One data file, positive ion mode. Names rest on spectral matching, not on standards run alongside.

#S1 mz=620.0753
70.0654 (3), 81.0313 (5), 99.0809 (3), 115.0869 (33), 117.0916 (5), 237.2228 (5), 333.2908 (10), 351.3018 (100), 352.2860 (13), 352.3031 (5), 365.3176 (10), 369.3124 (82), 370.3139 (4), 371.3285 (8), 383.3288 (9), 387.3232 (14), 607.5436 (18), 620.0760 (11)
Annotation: Unassigned. RT 35.1 min.

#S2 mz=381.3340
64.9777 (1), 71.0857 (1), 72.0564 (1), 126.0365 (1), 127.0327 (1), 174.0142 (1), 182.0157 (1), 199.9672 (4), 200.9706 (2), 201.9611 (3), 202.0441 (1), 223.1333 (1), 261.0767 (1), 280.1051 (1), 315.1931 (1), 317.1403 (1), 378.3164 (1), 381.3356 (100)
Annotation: No confident match or formula. RT 36.6 min.

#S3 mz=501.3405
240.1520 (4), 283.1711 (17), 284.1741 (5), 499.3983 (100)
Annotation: Unassigned. RT 34.2 min.

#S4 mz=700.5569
59.0491 (7, C3H7O+), 71.0857 (14, C5H11+), 73.0649 (7, C4H9O+), 81.0313 (8), 85.1014 (13, C6H13+), 87.0443 (11, C4H7O2+), 89.0600 (100, C4H9O2+), 97.1013 (7, C7H13+), 99.0805 (5, C6H11O+), 99.1170 (6, C7H15+), 103.0756 (8, C5H11O2+), 111.1171 (5, C8H15+), 115.0760 (8, C6H11O2+), 117.0914 (24, C6H13O2+), 133.0863 (67, C6H13O3+), 177.1125 (26, C8H17O4+), 221.1392 (7, C10H21O5+), 313.3114 (7, C20H41O2+)
Annotation: Likely formula C36H74O11 ([M+NH4]+, ion C36H78NO11+). Likely class: Organooxygen compounds. Estimated probability 0.94. RT 32.9 min.
Ranked candidates for C36H74O11 [M+NH4]+: CCCCCCCCCCCCCCCCOCCOCCOCCOCCOCCOCCOCCOCCOCCOCCO 0.50 | something else 0.50

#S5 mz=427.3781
57.0691 (9, C4H9+), 67.0544 (6, C5H7+), 71.0856 (47, C5H11+), 81.0696 (11, C6H9+), 83.0491 (6, C5H7O+), 90.9765 (35), 107.0843 (6), 111.1166 (7, C8H15+), 121.1000 (17), 131.0841 (6), 139.1124 (66, C9H15O+), 140.1176 (12), 185.1177 (56, C10H17O3+), 203.1284 (100, C10H19O4+), 204.1335 (7), 289.1740 (8), 392.3059 (9), 425.3633 (10)
Annotation: Likely formula C26H50O4 ([M+H]+, ion C26H51O4+). Likely class: Fatty Acyls. Estimated probability 0.96. RT 37.4 min.
Ranked candidates for C26H50O4 [M+H]+: Dioctyl sebacate, CCCCCCCCOC(=O)CCCCCCCCC(=O)OCCCCCCCC 0.18 | bis (2ethylhexyl) sebacate, CCCCC(CC)COC(=O)CCCCCCCCC(=O)OCC(CC)CCCC 0.10 | bis(2,2,4-trimethylpentyl) decanedioate, CC(C)CC(C)(C)COC(=O)CCCCCCCCC(=O)OCC(C)(C)CC(C)C 0.06 | bis(6-methylheptyl) decanedioate, CC(C)CCCCCOC(=O)CCCCCCCCC(=O)OCCCCCC(C)C 0.04 | something else 0.62

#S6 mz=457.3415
120.9664 (56), 233.0919 (100, C8H19NaO4P+), 234.0958 (8), 345.2176 (36, C16H35NaO4P+), 346.2216 (8), 457.3474 (7, C24H51NaO4P+ (precursor))
Annotation: Level 2: Tris(2-ethylhexyl)phosphate | C24H51O4P | [M+Na]+ | CCCCC(CC)COP(=O)(OCC(CC)CCCC)OCC(CC)CCCC. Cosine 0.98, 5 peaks. RT 37.0 min.

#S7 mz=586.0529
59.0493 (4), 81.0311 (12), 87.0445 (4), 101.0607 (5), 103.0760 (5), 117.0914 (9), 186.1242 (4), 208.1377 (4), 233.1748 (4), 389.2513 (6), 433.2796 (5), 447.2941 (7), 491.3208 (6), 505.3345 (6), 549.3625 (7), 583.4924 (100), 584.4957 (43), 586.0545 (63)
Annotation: No annotation. RT 34.8 min.

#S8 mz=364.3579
69.0698 (14, C5H9+), 71.0858 (7, C5H11+), 81.0700 (10, C6H9+), 83.0857 (38, C6H11+), 95.0859 (7, C7H11+), 97.0651 (7, C6H9O+), 97.1016 (18, C7H13+), 100.0763 (6, C5H10NO+), 100.1127 (21, C6H14N+), 109.1013 (8, C8H13+), 111.1175 (9, C8H15+), 114.0914 (7, C6H12NO+), 135.1174 (6, C10H15+), 247.2435 (14), 254.2856 (13, C17H36N+), 265.2540 (8, C18H33O+ (C6H13N lost)), 282.2801 (25, C18H36NO+ (C6H10 lost)), 364.3588 (100, C24H46NO+ (precursor))
Annotation: Likely formula C24H45NO ([M+H]+, ion C24H46NO+). Estimated probability 0.83. RT 34.8 min.

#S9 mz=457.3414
120.9664 (57), 233.0920 (100, C8H19NaO4P+), 234.0954 (8), 345.2178 (34, C16H35NaO4P+), 346.2205 (7), 457.3466 (7, C24H51NaO4P+ (precursor))
Annotation: [M+Na]+, C24H51O4P, CCCCC(CC)COP(=O)(OCC(CC)CCCC)OCC(CC)CCCC, Tris(2-ethylhexyl)phosphate [level 2]. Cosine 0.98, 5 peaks. RT 37.1 min.

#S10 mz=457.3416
120.9661 (53), 233.0919 (100, C8H19NaO4P+), 234.0948 (9), 345.2168 (34, C16H35NaO4P+), 346.2202 (5), 457.3461 (8, C24H51NaO4P+ (precursor))
Annotation: [M+Na]+, C24H51O4P, CCCCC(CC)COP(=O)(OCC(CC)CCCC)OCC(CC)CCCC, Tris(2-ethylhexyl)phosphate [level 2]. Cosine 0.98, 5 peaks. RT 37.0 min.

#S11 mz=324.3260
86.0966 (3, C5H12N+), 90.9759 (1), 186.2215 (1, C12H28N+), 191.0287 (1), 324.3270 (100, C21H42NO+ (precursor))
Annotation: Composition C21H42NO+; not identified further. Estimated probability 0.97. RT 35.9 min.

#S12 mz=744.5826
59.0491 (6, C3H7O+), 71.0857 (11, C5H11+), 73.0649 (9, C4H9O+), 81.0312 (7), 85.1014 (11, C6H13+), 87.0444 (13, C4H7O2+), 89.0599 (100, C4H9O2+), 97.1014 (8, C7H13+), 99.1167 (6, C7H15+), 101.0600 (16, C5H9O2+), 103.0757 (8, C5H11O2+), 115.0759 (7, C6H11O2+), 117.0911 (19, C6H13O2+), 131.0703 (6, C6H11O3+), 133.0863 (77, C6H13O3+), 177.1123 (27, C8H17O4+), 221.1391 (8, C10H21O5+), 313.3109 (8, C20H41O2+)
Annotation: Likely formula C38H78O12 ([M+NH4]+, ion C38H82NO12+). Estimated probability 0.95. RT 32.9 min.
Ranked candidates for C38H78O12 [M+NH4]+: CCCCCCCCCCCCCCCCOCCOCCOCCOCCOCCOCCOCCOCCOCCOCCOCCO 0.44 | something else 0.56

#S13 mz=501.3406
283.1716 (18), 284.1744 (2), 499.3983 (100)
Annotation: Unknown. RT 34.2 min.

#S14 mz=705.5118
59.0491 (1, C3H7O+), 81.0312 (1, C3H6NaO+), 87.0443 (1, C4H7O2+), 89.0598 (2, C4H9O2+), 99.0806 (1, C6H11O+), 101.0603 (1, C5H9O2+), 103.0755 (1, C5H11O2+), 115.0758 (1, C6H11O2+), 117.0914 (2, C6H13O2+), 147.1021 (1, C7H15O3+), 161.1173 (1, C8H17O3+), 175.1336 (1, C9H19O3+), 389.2523 (1, C18H38NaO7+), 447.2943 (1, C21H44NaO8+), 505.3362 (1, C24H50NaO9+), 563.3776 (1, C27H56NaO10+), 621.4201 (1, C30H62NaO11+ (C6H12 lost)), 705.5138 (100, C36H74NaO11+ (precursor))
Annotation: Likely formula C36H74O11 ([M+Na]+, ion C36H74NaO11+). This ion alone may not settle the call. Estimated probability 0.91. RT 32.8 min.

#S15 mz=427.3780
71.0855 (20, C5H11+), 81.0696 (13, C6H9+), 90.9770 (21), 97.1017 (10, C7H13+), 121.1020 (17, C9H13+), 139.1126 (51, C9H15O+), 140.1172 (7), 149.1019 (9), 158.9637 (8), 185.1173 (63, C10H17O3+), 203.1283 (100, C10H19O4+), 226.9600 (6), 311.2932 (13), 411.2876 (6), 424.3893 (7), 424.4524 (11), 425.3596 (12), 425.3944 (8)
Annotation: Likely formula C26H50O4 ([M+H]+, ion C26H51O4+). Estimated probability 0.95. RT 37.4 min.
Ranked candidates for C26H50O4 [M+H]+: Dioctyl sebacate, CCCCCCCCOC(=O)CCCCCCCCC(=O)OCCCCCCCC 0.18 | bis (2ethylhexyl) sebacate, CCCCC(CC)COC(=O)CCCCCCCCC(=O)OCC(CC)CCCC 0.10 | bis(2,2,4-trimethylpentyl) decanedioate, CC(C)CC(C)(C)COC(=O)CCCCCCCCC(=O)OCC(C)(C)CC(C)C 0.06 | bis(6-methylheptyl) decanedioate, CC(C)CCCCCOC(=O)CCCCCCCCC(=O)OCCCCCC(C)C 0.04 | something else 0.62

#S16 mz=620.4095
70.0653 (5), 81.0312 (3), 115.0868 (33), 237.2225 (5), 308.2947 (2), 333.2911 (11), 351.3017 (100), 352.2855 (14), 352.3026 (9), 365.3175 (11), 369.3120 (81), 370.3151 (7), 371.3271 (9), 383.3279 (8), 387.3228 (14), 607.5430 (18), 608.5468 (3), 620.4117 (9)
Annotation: No annotation. RT 35.2 min.

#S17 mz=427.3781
71.0852 (59, C5H11+), 81.0697 (17, C6H9+), 90.9770 (18), 93.0697 (7, C7H9+), 95.0847 (12, C7H11+), 121.1017 (41, C9H13+), 122.1057 (7), 131.0869 (10), 139.1122 (81, C9H15O+), 185.1178 (94, C10H17O3+), 186.1192 (7), 187.1216 (7), 203.1278 (100, C10H19O4+), 204.1319 (10), 311.2964 (9), 425.2853 (10), 425.3578 (21), 425.3795 (10)
Annotation: Likely formula C26H50O4 ([M+H]+, ion C26H51O4+). Estimated probability 0.96. RT 37.5 min.
Ranked candidates for C26H50O4 [M+H]+: Dioctyl sebacate, CCCCCCCCOC(=O)CCCCCCCCC(=O)OCCCCCCCC 0.18 | bis (2ethylhexyl) sebacate, CCCCC(CC)COC(=O)CCCCCCCCC(=O)OCC(CC)CCCC 0.10 | bis(2,2,4-trimethylpentyl) decanedioate, CC(C)CC(C)(C)COC(=O)CCCCCCCCC(=O)OCC(C)(C)CC(C)C 0.06 | bis(6-methylheptyl) decanedioate, CC(C)CCCCCOC(=O)CCCCCCCCC(=O)OCCCCCC(C)C 0.04 | something else 0.62

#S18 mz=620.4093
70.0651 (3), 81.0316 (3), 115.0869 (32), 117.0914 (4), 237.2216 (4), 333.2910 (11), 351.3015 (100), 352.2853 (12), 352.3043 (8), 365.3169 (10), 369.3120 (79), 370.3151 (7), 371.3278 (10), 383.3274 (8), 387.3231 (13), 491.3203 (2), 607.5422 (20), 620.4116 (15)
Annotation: Not annotated. RT 35.3 min.

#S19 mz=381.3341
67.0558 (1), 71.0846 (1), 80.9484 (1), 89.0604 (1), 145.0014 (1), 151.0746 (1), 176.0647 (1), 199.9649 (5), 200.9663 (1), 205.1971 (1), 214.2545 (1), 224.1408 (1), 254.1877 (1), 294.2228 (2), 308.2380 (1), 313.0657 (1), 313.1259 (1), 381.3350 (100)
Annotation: Not annotated. RT 36.6 min.

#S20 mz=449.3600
149.0243 (1), 337.2364 (14, C18H34NaO4+), 338.2384 (2), 449.3615 (100, C26H50NaO4+ (precursor))
Annotation: Likely formula C26H50O4 ([M+Na]+, ion C26H50NaO4+). Likely class: Fatty Acyls. Estimated probability 0.98. RT 37.4 min.
Ranked candidates for C26H50O4 [M+Na]+: bis (2ethylhexyl) sebacate, CCCCC(CC)COC(=O)CCCCCCCCC(=O)OCC(CC)CCCC 0.19 | Dioctyl sebacate, CCCCCCCCOC(=O)CCCCCCCCC(=O)OCCCCCCCC 0.10 | bis(6-methylheptyl) decanedioate, CC(C)CCCCCOC(=O)CCCCCCCCC(=O)OCCCCCC(C)C 0.08 | something else 0.63

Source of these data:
Source: Streptomyces
Acquired on: maXis
Preparation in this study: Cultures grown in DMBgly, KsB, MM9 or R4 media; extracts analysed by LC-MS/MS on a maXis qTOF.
Medium: R4
Strain: SW4
Title: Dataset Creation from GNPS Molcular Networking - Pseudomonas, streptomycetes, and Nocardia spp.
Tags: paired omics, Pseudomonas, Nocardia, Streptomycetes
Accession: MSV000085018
